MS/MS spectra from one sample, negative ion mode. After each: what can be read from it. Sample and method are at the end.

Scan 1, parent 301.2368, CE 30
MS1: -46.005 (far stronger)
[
(77.8949 0.017)
(134.9529 0.018)
(197.2016 0.016)
(200.0220 0.035)
(255.2318 1.000) [C16H31O2- (CH2O2 lost)]
(255.2624 0.030)
]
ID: Composition C17H33O4-; not identified further. tR 2.4 min.

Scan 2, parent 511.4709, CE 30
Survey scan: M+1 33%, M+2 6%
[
(117.0815 0.010)
(179.0161 0.012)
(255.2063 0.016)
(255.2317 1.000) [C16H31O2-]
(304.2116 0.015)
(413.7546 0.015)
(431.1849 0.015)
]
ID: Composition C32H63O4-; not identified further. tR 2.4 min.

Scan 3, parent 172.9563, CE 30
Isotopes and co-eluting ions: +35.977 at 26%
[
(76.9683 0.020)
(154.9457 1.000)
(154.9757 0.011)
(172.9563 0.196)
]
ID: Composition C7H3Cl2O-; not identified further. Possibly formed in the source. tR 2.5 min.

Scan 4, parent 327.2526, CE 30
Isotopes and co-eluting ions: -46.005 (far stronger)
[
(198.8228 0.026)
(198.8411 0.015)
(281.2183 0.014)
(281.2473 1.000) [C18H33O2- (CH2O2 lost)]
(304.2017 0.015)
]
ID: Composition C19H35O4-; not identified further. tR 2.5 min.

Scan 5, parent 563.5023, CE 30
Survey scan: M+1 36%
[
(170.8029 0.019)
(281.2472 1.000) [C18H33O2-]
(281.2813 0.036)
(304.1891 0.028)
(304.2234 0.027)
(517.8135 0.018)
(545.2606 0.020)
]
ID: Composition C36H67O4-; not identified further. Class: Fatty Acyls. tR 2.6 min.

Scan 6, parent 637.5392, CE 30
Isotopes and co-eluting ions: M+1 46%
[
(71.0647 0.011)
(239.0897 0.010)
(281.2184 0.013)
(281.2474 1.000) [C18H33O2-]
]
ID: Composition C39H73O6-; not identified further. tR 2.8 min.

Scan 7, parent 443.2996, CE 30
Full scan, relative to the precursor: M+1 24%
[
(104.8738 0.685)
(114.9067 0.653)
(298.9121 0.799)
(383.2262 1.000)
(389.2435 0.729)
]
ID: Unassigned. tR 3.2 min.

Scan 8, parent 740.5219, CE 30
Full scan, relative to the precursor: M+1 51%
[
(78.9574 0.046) [O3P-]
(152.9942 0.145) [C3H6O5P-]
(197.1195 0.035)
(279.2045 0.015)
(279.2317 1.000) [C18H31O2-]
(281.2474 0.803) [C18H33O2-]
(476.2765 0.018)
(740.5212 0.516) [precursor]
]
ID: Ion C41H75NO8P-, likely [M-H]- of C41H76NO8P; structure open. Class: Glycerophospholipids. tR 3.8 min.

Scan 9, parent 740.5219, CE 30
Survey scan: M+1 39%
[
(78.9575 0.051) [O3P-]
(152.9942 0.192) [C3H6O5P-]
(279.2317 0.868) [C18H31O2-]
(281.2475 1.000) [C18H33O2-]
(304.2231 0.010)
(458.2667 0.022)
(460.2817 0.014)
(740.5215 0.642) [precursor]
]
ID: Ion C41H75NO8P-, likely [M-H]- of C41H76NO8P; structure open. Class: Glycerophospholipids. tR 3.9 min.

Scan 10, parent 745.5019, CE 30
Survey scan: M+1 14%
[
(101.0451 0.027)
(152.9947 0.057) [C3H6O5P-]
(255.2318 0.733) [C16H31O2-]
(265.3073 0.033)
(279.2319 1.000) [C18H31O2-]
(363.3051 0.036)
(582.3508 0.032)
(745.5009 0.353) [precursor]
]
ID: phosphatidylglycerol (or its isomer BMP); PG 16:0_18:2; C40H75O10P; [M-H]-. tR 4.0 min.

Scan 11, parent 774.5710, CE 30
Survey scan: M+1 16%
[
(71.0124 0.131) [C3H3O2-]
(89.0229 0.291) [C3H5O3-]
(101.0231 0.330) [C4H5O3-]
(119.0340 0.097) [C4H7O4-]
(179.0547 0.099) [C6H11O6-]
(225.2225 0.083)
(280.2659 0.096)
(534.4868 0.327) [C34H64NO3-]
(674.6991 0.099)
(714.5454 1.000) [C40H76NO9- (C2H4O2 lost)]
]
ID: Level 3: C40H77NO9 | [M+CH3COO]- | HexCer 34:1;O3 or isomer. Class: hexosylceramide. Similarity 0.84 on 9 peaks. tR 4.7 min.

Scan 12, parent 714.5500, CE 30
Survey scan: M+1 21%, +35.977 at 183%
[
(71.0121 0.628)
(89.0229 0.699) [C3H5O3-]
(101.0228 0.519) [C4H5O3-]
(113.0228 0.101) [C5H5O3-]
(119.0335 0.411) [C4H7O4-]
(225.2216 0.099) [C15H29O-]
(280.2632 0.150) [C18H34NO-]
(534.4896 0.569)
(552.4994 0.349)
(714.5494 1.000) [precursor]
]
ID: Ion C40H76NO9-, likely [M-H]- of C40H77NO9; structure open. Class: Sphingolipids. tR 4.7 min.

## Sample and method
Species: Homo sapiens
Acquired on: Thermo Q Exactive Plus Orbitrap
Preparation in this study: 20 uL jejunum supernatant, biphasic liquid-liquid extraction; HILIC and CSH LC-MS/MS in positive and negative modes on Q Exactive Plus; MS-DIAL processing.
Sample metadata: method: CSH, negative mode; material: jejunum lumen supernatant; time: time point 14; factor: Time point 14
Project: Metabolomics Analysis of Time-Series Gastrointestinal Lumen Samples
